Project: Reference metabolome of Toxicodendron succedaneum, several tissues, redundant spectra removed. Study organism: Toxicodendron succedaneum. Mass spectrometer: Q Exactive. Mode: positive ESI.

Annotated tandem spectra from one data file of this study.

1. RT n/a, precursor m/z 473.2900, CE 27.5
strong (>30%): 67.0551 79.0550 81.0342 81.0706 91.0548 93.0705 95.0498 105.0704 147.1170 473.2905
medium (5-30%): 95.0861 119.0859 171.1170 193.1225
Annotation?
Composition C28H41O6+; not identified further.
Peaks: 473.2905: C28H41O6+ (precursor); 193.1225: C12H17O2+; 171.1170: C13H15+; 147.1170: C11H15+; 119.0859: C9H11+; 105.0704: C8H9+; 95.0861: C7H11+; 95.0498: C6H7O+; 93.0705: C7H9+; 91.0548: C7H7+; 81.0706: C6H9+; 81.0342: C5H5O+; 79.0550: C6H7+; 67.0551: C5H7+

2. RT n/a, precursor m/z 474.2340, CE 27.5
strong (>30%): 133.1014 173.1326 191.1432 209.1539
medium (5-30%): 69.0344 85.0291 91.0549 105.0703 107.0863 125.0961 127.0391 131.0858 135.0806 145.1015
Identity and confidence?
C22H36NO10+; most likely C22H32O10 as [M+NH4]+. No structure assigned.
Peaks: 209.1539: C13H21O2+; 191.1432: C13H19O+; 173.1326: C13H17+; 145.1015: C11H13+; 135.0806: C9H11O+; 133.1014: C10H13+; 131.0858: C10H11+; 127.0391: C6H7O3+; 125.0961: C8H13O+; 107.0863: C8H11+; 105.0703: C8H9+; 91.0549: C7H7+; 85.0291: C4H5O2+; 69.0344: C4H5O+

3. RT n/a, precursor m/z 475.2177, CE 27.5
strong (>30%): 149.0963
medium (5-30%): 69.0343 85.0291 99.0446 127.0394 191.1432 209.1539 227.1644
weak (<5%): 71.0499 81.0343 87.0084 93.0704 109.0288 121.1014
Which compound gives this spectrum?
Composition C22H35O11+; not identified further.
Peaks: 227.1644: C13H23O3+; 209.1539: C13H21O2+; 191.1432: C13H19O+; 149.0963: C10H13O+; 127.0394: C6H7O3+; 121.1014: C9H13+; 99.0446: C5H7O2+; 85.0291: C4H5O2+; 71.0499: C4H7O+; 69.0343: C4H5O+

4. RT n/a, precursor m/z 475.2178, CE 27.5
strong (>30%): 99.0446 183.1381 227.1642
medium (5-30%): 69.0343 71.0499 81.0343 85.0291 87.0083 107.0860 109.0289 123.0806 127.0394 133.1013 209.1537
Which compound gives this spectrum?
Composition C22H35O11+; not identified further.
Peaks: 227.1642: C13H23O3+; 209.1537: C13H21O2+; 183.1381: C11H19O2+; 133.1013: C10H13+; 127.0394: C6H7O3+; 123.0806: C8H11O+; 109.0289: C6H5O2+; 107.0860: C8H11+; 99.0446: C5H7O2+; 87.0083: C3H3O3+; 85.0291: C4H5O2+; 81.0343: C5H5O+; 71.0499: C4H7O+; 69.0343: C4H5O+

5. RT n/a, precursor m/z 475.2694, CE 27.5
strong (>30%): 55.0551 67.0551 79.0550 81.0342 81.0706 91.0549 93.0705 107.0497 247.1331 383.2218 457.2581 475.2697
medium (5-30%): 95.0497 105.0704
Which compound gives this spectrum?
Composition C27H39O7+; not identified further.
Peaks: 475.2697: C27H39O7+ (precursor); 457.2581: C27H37O6+ (H2O lost); 383.2218: C24H31O4+ (C3H8O3 lost); 247.1331: C15H19O3+; 107.0497: C7H7O+; 105.0704: C8H9+; 95.0497: C6H7O+; 93.0705: C7H9+; 91.0549: C7H7+; 81.0706: C6H9+; 81.0342: C5H5O+; 79.0550: C6H7+; 67.0551: C5H7+; 55.0551: C4H7+

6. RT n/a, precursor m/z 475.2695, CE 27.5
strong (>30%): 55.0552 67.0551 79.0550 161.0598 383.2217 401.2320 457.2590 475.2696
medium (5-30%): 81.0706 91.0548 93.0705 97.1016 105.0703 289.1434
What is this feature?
Composition C27H39O7+; not identified further.
Peaks: 475.2696: C27H39O7+ (precursor); 457.2590: C27H37O6+ (H2O lost); 401.2320: C24H33O5+ (C3H6O2 lost); 383.2217: C24H31O4+ (C3H8O3 lost); 289.1434: C17H21O4+ (C10H18O3 lost); 161.0598: C10H9O2+; 105.0703: C8H9+; 97.1016: C7H13+; 93.0705: C7H9+; 91.0548: C7H7+; 81.0706: C6H9+; 79.0550: C6H7+; 67.0551: C5H7+; 55.0552: C4H7+

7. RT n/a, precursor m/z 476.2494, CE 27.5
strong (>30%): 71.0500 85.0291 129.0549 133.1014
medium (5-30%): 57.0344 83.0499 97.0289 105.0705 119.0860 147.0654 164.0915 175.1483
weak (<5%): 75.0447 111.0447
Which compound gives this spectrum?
C22H38NO10+; most likely C22H34O10 as [M+NH4]+. No structure assigned.
Peaks: 175.1483: C13H19+; 164.0915: C6H14NO4+; 147.0654: C6H11O4+; 133.1014: C10H13+; 129.0549: C6H9O3+; 119.0860: C9H11+; 111.0447: C6H7O2+; 105.0705: C8H9+; 97.0289: C5H5O2+; 85.0291: C4H5O2+; 83.0499: C5H7O+; 75.0447: C3H7O2+; 71.0500: C4H7O+; 57.0344: C3H5O+

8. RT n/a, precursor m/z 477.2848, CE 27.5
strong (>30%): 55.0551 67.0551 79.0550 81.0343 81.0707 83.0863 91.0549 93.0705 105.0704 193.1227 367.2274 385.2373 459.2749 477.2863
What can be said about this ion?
Composition C27H41O7+; not identified further.
Peaks: 477.2863: C27H41O7+ (precursor); 459.2749: C27H39O6+ (H2O lost); 385.2373: C24H33O4+ (C3H8O3 lost); 367.2274: C24H31O3+ (C3H10O4 lost); 193.1227: C12H17O2+; 105.0704: C8H9+; 93.0705: C7H9+; 91.0549: C7H7+; 83.0863: C6H11+; 81.0707: C6H9+; 81.0343: C5H5O+; 79.0550: C6H7+; 67.0551: C5H7+; 55.0551: C4H7+

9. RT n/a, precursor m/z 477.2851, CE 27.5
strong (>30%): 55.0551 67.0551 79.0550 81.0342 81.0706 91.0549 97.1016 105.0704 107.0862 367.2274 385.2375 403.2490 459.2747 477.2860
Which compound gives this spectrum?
Composition C27H41O7+; not identified further.
Peaks: 477.2860: C27H41O7+ (precursor); 459.2747: C27H39O6+ (H2O lost); 403.2490: C24H35O5+ (C3H6O2 lost); 385.2375: C24H33O4+ (C3H8O3 lost); 367.2274: C24H31O3+ (C3H10O4 lost); 107.0862: C8H11+; 105.0704: C8H9+; 97.1016: C7H13+; 91.0549: C7H7+; 81.0706: C6H9+; 81.0342: C5H5O+; 79.0550: C6H7+; 67.0551: C5H7+; 55.0551: C4H7+

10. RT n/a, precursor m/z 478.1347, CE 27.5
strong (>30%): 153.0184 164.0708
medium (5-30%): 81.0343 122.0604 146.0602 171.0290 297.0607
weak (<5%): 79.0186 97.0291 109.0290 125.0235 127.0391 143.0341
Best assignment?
Composition C22H24NO11+; not identified further.
Peaks: 297.0607: C13H13O8+ (C9H11NO3 lost); 171.0290: C7H7O5+; 164.0708: C9H10NO2+; 153.0184: C7H5O4+; 143.0341: C6H7O4+; 127.0391: C6H7O3+; 109.0290: C6H5O2+; 81.0343: C5H5O+; 79.0186: C5H3O+

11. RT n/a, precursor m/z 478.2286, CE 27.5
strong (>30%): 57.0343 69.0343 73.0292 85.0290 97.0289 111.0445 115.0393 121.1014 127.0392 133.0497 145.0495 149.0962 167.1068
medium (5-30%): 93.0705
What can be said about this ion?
Level 3: related to the [M+NH4]+ ion of jasminoside R, CC1=C(C(=O)OC2OC(COC3OC(CO)C(O)C(O)C3O)C(O)C(O)C2O)C(C)(C)CC=C1, with -CH2O (-30.0106 Da). Likely C21H32O11, observed as [M+NH4]+. The formula is firmer than the structure.
Peaks: 167.1068: C10H15O2+; 149.0962: C10H13O+; 145.0495: C6H9O4+; 133.0497: C5H9O4+; 127.0392: C6H7O3+; 121.1014: C9H13+; 115.0393: C5H7O3+; 97.0289: C5H5O2+; 93.0705: C7H9+; 85.0290: C4H5O2+; 73.0292: C3H5O2+; 69.0343: C4H5O+; 57.0343: C3H5O+

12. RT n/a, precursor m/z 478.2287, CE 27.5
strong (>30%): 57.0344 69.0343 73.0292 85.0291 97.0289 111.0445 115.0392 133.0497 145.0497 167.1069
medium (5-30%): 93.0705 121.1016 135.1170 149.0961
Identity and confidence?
C21H36NO11+; most likely C21H32O11 as [M+NH4]+. No structure assigned.
Peaks: 167.1069: C10H15O2+; 149.0961: C10H13O+; 145.0497: C6H9O4+; 135.1170: C10H15+; 133.0497: C5H9O4+; 121.1016: C9H13+; 115.0392: C5H7O3+; 111.0445: C6H7O2+; 97.0289: C5H5O2+; 93.0705: C7H9+; 85.0291: C4H5O2+; 73.0292: C3H5O2+; 69.0343: C4H5O+; 57.0344: C3H5O+
Possible structures for C21H32O11 [M+NH4]+ (probability): CC1(C)C2CC=C(C(=O)OC3OC(COC4OCC(O)C(O)C4O)C(O)C(O)C3O)C1C2, p=0.21; C=C(C)C1CC=C(C(=O)OC2OC(COC3OCC(O)C(O)C3O)C(O)C(O)C2O)CC1, p=0.09; other, p=0.70

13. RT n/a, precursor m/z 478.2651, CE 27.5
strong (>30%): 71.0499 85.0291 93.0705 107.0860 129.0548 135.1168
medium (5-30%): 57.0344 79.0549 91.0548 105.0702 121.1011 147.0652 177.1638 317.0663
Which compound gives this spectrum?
C22H40NO10+; most likely C22H36O10 as [M+NH4]+. No structure assigned. Likely class: Prenol lipids.
Peaks: 177.1638: C13H21+; 147.0652: C6H11O4+; 135.1168: C10H15+; 129.0548: C6H9O3+; 121.1011: C9H13+; 107.0860: C8H11+; 105.0702: C8H9+; 93.0705: C7H9+; 91.0548: C7H7+; 85.0291: C4H5O2+; 79.0549: C6H7+; 71.0499: C4H7O+; 57.0344: C3H5O+
Possible structures for C22H36O10 [M+NH4]+ (probability): CC1OC(OCC2OC(OCC3=CCC4CC3C4(C)C)C(O)C(O)C2O)C(O)C(O)C1O (in silico), p=0.12; C=C1C(OC2OC(COC3OC(C)C(O)C(O)C3O)C(O)C(O)C2O)CC2CC1C2(C)C, p=0.10; other, p=0.78

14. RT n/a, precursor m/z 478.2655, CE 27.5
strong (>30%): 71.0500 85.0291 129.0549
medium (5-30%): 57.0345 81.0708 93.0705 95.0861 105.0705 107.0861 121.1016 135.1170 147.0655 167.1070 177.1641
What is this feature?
C22H40NO10+; most likely C22H36O10 as [M+NH4]+. No structure assigned. Likely class: Prenol lipids.
Peaks: 177.1641: C13H21+; 167.1070: C10H15O2+; 147.0655: C6H11O4+; 135.1170: C10H15+; 129.0549: C6H9O3+; 121.1016: C9H13+; 107.0861: C8H11+; 105.0705: C8H9+; 95.0861: C7H11+; 93.0705: C7H9+; 85.0291: C4H5O2+; 81.0708: C6H9+; 71.0500: C4H7O+; 57.0345: C3H5O+

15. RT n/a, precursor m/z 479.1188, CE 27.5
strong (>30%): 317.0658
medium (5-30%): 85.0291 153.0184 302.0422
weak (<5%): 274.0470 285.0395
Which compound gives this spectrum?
Level 2: Isorhamnetin-3-O-glucoside | C22H22O12 | [M+H]+ | COc1cc(-c2oc3cc(O)cc(O)c3c(=O)c2OC2OC(CO)C(O)C(O)C2O)ccc1O Regioisomers cannot be ruled out by MS2. Belongs to Phenylpropanoids and polyketides > Flavonoids.
Peaks: 317.0658: C16H13O7+ (C6H10O5 lost); 302.0422: C15H10O7+•; 285.0395: C15H9O6+ (C7H14O6 lost); 153.0184: C7H5O4+; 85.0291: C4H5O2+

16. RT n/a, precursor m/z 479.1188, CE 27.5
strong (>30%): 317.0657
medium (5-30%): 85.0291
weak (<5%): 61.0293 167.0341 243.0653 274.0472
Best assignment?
[M+H]+ of Rhamnetin 3-galactoside (C22H22O12); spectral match. COc1cc(O)c2c(=O)c(OC3OC(CO)C(O)C(O)C3O)c(-c3ccc(O)c(O)c3)oc2c1 Regioisomers cannot be ruled out by MS2. Class: Phenylpropanoids and polyketides / Flavonoids.
Peaks: 317.0657: C16H13O7+ (C6H10O5 lost); 243.0653: C14H11O4+; 167.0341: C8H7O4+; 85.0291: C4H5O2+; 61.0293: C2H5O2+

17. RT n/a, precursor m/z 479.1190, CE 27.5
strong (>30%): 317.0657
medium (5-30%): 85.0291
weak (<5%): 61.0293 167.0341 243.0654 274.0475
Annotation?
C22H22O12, seen as [M+H]+. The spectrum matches Rhamnetin 3-galactoside, COc1cc(O)c2c(=O)c(OC3OC(CO)C(O)C(O)C3O)c(-c3ccc(O)c(O)c3)oc2c1 (MSI level 2). Isomers are not excluded. Compound class: Phenylpropanoids and polyketides > Flavonoids.
Peaks: 317.0657: C16H13O7+ (C6H10O5 lost); 243.0654: C14H11O4+; 167.0341: C8H7O4+; 85.0291: C4H5O2+; 61.0293: C2H5O2+

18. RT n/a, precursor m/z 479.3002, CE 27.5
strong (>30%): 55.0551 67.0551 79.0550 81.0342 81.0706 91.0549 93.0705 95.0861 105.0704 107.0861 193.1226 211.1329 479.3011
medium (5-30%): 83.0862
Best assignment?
Composition C27H43O7+; not identified further.
Peaks: 479.3011: C27H43O7+ (precursor); 211.1329: C12H19O3+; 193.1226: C12H17O2+; 107.0861: C8H11+; 105.0704: C8H9+; 95.0861: C7H11+; 93.0705: C7H9+; 91.0549: C7H7+; 83.0862: C6H11+; 81.0706: C6H9+; 81.0342: C5H5O+; 79.0550: C6H7+; 67.0551: C5H7+; 55.0551: C4H7+

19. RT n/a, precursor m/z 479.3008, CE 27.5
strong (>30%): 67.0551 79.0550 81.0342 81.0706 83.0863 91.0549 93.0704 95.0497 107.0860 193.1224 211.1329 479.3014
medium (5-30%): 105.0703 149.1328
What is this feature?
Composition C27H43O7+; not identified further.
Peaks: 479.3014: C27H43O7+ (precursor); 211.1329: C12H19O3+; 193.1224: C12H17O2+; 149.1328: C11H17+; 107.0860: C8H11+; 105.0703: C8H9+; 95.0497: C6H7O+; 93.0704: C7H9+; 91.0549: C7H7+; 83.0863: C6H11+; 81.0706: C6H9+; 81.0342: C5H5O+; 79.0550: C6H7+; 67.0551: C5H7+

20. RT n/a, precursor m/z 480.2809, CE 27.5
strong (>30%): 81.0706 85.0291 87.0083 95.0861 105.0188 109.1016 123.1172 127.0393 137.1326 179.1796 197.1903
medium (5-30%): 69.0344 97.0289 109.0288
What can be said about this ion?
C22H42NO10+; most likely C22H38O10 as [M+NH4]+. No structure assigned.
Peaks: 197.1903: C13H25O+; 179.1796: C13H23+; 137.1326: C10H17+; 127.0393: C6H7O3+; 123.1172: C9H15+; 109.1016: C8H13+; 109.0288: C6H5O2+; 105.0188: C3H5O4+; 97.0289: C5H5O2+; 95.0861: C7H11+; 87.0083: C3H3O3+; 85.0291: C4H5O2+; 81.0706: C6H9+; 69.0344: C4H5O+

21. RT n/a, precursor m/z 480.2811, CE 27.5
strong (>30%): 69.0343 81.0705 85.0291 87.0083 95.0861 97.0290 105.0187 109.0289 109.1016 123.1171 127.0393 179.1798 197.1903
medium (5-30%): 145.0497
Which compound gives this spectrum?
C22H42NO10+; most likely C22H38O10 as [M+NH4]+. No structure assigned.
Peaks: 197.1903: C13H25O+; 179.1798: C13H23+; 145.0497: C6H9O4+; 127.0393: C6H7O3+; 123.1171: C9H15+; 109.1016: C8H13+; 109.0289: C6H5O2+; 105.0187: C3H5O4+; 97.0290: C5H5O2+; 95.0861: C7H11+; 87.0083: C3H3O3+; 85.0291: C4H5O2+; 81.0705: C6H9+; 69.0343: C4H5O+

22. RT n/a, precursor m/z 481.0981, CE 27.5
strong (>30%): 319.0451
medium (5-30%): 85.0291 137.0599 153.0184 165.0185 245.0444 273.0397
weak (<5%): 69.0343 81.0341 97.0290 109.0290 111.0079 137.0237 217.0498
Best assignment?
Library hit: Myricetin-3-O-galactoside; C21H20O13; [M+H]+; O=c1c(OC2OC(CO)C(O)C(O)C2O)c(-c2cc(O)c(O)c(O)c2)oc2cc(O)cc(O)c12. Regioisomers cannot be ruled out by MS2. (Flavonoids).
Peaks: 319.0451: C15H11O8+ (C6H10O5 lost); 273.0397: C14H9O6+; 245.0444: C13H9O5+; 217.0498: C12H9O4+; 165.0185: C8H5O4+; 153.0184: C7H5O4+; 137.0237: C7H5O3+; 111.0079: C5H3O3+; 109.0290: C6H5O2+; 97.0290: C5H5O2+; 85.0291: C4H5O2+; 81.0341: C5H5O+; 69.0343: C4H5O+

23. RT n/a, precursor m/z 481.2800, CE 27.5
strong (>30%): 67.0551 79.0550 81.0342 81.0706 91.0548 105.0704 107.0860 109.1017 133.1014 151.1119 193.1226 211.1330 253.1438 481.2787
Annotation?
Composition C26H41O8+; not identified further.
Peaks: 481.2787: C26H41O8+ (precursor); 253.1438: C14H21O4+; 211.1330: C12H19O3+; 193.1226: C12H17O2+; 151.1119: C10H15O+; 133.1014: C10H13+; 109.1017: C8H13+; 107.0860: C8H11+; 105.0704: C8H9+; 91.0548: C7H7+; 81.0706: C6H9+; 81.0342: C5H5O+; 79.0550: C6H7+; 67.0551: C5H7+

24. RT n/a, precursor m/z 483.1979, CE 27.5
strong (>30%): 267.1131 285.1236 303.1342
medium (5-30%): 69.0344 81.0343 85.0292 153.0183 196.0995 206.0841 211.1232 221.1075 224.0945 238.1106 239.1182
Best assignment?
C22H31N2O10+; most likely C22H30N2O10 as [M+H]+. No structure assigned.
Peaks: 303.1342: C16H19N2O4+ (C6H12O6 lost); 285.1236: C16H17N2O3+ (C6H14O7 lost); 239.1182: C15H15N2O+; 221.1075: C15H13N2+; 211.1232: C14H15N2+; 206.0841: C14H10N2+•; 153.0183: C7H5O4+; 85.0292: C4H5O2+; 81.0343: C5H5O+; 69.0344: C4H5O+

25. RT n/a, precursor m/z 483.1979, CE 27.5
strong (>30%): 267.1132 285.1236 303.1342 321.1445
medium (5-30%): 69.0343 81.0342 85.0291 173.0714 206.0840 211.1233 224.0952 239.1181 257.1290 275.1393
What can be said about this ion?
C22H31N2O10+; most likely C22H30N2O10 as [M+H]+. No structure assigned.
Peaks: 321.1445: C16H21N2O5+ (C6H10O5 lost); 303.1342: C16H19N2O4+ (C6H12O6 lost); 285.1236: C16H17N2O3+ (C6H14O7 lost); 275.1393: C15H19N2O3+; 257.1290: C15H17N2O2+; 239.1181: C15H15N2O+; 211.1233: C14H15N2+; 206.0840: C14H10N2+•; 173.0714: C10H9N2O+; 85.0291: C4H5O2+; 81.0342: C5H5O+; 69.0343: C4H5O+

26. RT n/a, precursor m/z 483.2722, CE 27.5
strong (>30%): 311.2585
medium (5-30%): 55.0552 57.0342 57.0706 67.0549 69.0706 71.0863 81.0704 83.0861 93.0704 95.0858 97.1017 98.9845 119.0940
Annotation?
C22H44O9P+; most likely C22H43O9P as [M+H]+. No structure assigned. Likely class: Glycerophospholipids.
Peaks: 311.2585: C19H35O3+ (C3H9O6P lost); 98.9845: H4O4P+; 97.1017: C7H13+; 95.0858: C7H11+; 93.0704: C7H9+; 83.0861: C6H11+; 81.0704: C6H9+; 71.0863: C5H11+; 69.0706: C5H9+; 67.0549: C5H7+; 57.0706: C4H9+; 57.0342: C3H5O+; 55.0552: C4H7+

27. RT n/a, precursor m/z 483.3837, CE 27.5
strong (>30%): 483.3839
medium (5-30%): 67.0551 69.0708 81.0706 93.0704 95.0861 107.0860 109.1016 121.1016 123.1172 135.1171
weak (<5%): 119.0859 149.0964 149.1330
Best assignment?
C32H51O3+; most likely C32H50O3 as [M+H]+. No structure assigned. Likely class: Prenol lipids.
Peaks: 483.3839: C32H51O3+ (precursor); 149.1330: C11H17+; 149.0964: C10H13O+; 135.1171: C10H15+; 123.1172: C9H15+; 121.1016: C9H13+; 119.0859: C9H11+; 109.1016: C8H13+; 107.0860: C8H11+; 95.0861: C7H11+; 93.0704: C7H9+; 81.0706: C6H9+; 69.0708: C5H9+; 67.0551: C5H7+

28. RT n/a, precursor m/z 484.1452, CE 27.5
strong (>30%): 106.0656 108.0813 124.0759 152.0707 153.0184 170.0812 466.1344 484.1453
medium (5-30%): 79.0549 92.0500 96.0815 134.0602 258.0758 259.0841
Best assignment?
Composition C21H26NO12+; not identified further. Likely class: Pyridines and derivatives.
Peaks: 484.1453: C21H26NO12+ (precursor); 466.1344: C21H24NO11+ (H2O lost); 259.0841: C14H13NO4+•; 258.0758: C14H12NO4+; 170.0812: C8H12NO3+; 153.0184: C7H5O4+; 152.0707: C8H10NO2+; 134.0602: C8H8NO+; 124.0759: C7H10NO+; 108.0813: C7H10N+; 106.0656: C7H8N+; 96.0815: C6H10N+; 92.0500: C6H6N+; 79.0549: C6H7+

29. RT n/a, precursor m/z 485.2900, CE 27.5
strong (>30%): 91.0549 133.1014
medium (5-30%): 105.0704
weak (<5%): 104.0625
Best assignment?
C29H40O6, [M+H]+: CCCc1ccc(C2OC(C(O)CO)C3OC(c4ccc(CCC)cc4)OC(CCC)C3O2)cc1 or an isomer (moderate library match). Class: Benzene and substituted derivatives.
Peaks: 133.1014: C10H13+; 105.0704: C8H9+; 91.0549: C7H7+

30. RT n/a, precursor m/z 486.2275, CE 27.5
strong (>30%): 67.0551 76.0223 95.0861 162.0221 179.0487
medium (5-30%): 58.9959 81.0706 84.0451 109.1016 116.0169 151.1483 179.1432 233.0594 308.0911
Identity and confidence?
C22H36N3O7S+; most likely C22H35N3O7S as [M+H]+. No structure assigned. Likely class: Carboxylic acids and derivatives.
Peaks: 308.0911: C10H18N3O6S+ (C12H18O lost); 179.1432: C12H19O+; 162.0221: C5H8NO3S+; 151.1483: C11H19+; 116.0169: C4H6NOS+; 109.1016: C8H13+; 95.0861: C7H11+; 84.0451: C4H6NO+; 81.0706: C6H9+; 76.0223: C2H6NS+; 67.0551: C5H7+; 58.9959: C2H3S+
Possible structures for C22H35N3O7S [M+H]+ (probability): CCCCCCCC=CC=CC(=O)NC(CCC(=O)NC(CS)C(=O)NCC(=O)O)C(=O)O (in silico), p=0.11; CCCCCC=CC=CC(CC=O)SCC(NC(=O)CCC(N)C(=O)O)C(=O)NCC(=O)O (in silico), p=0.03; other, p=0.86
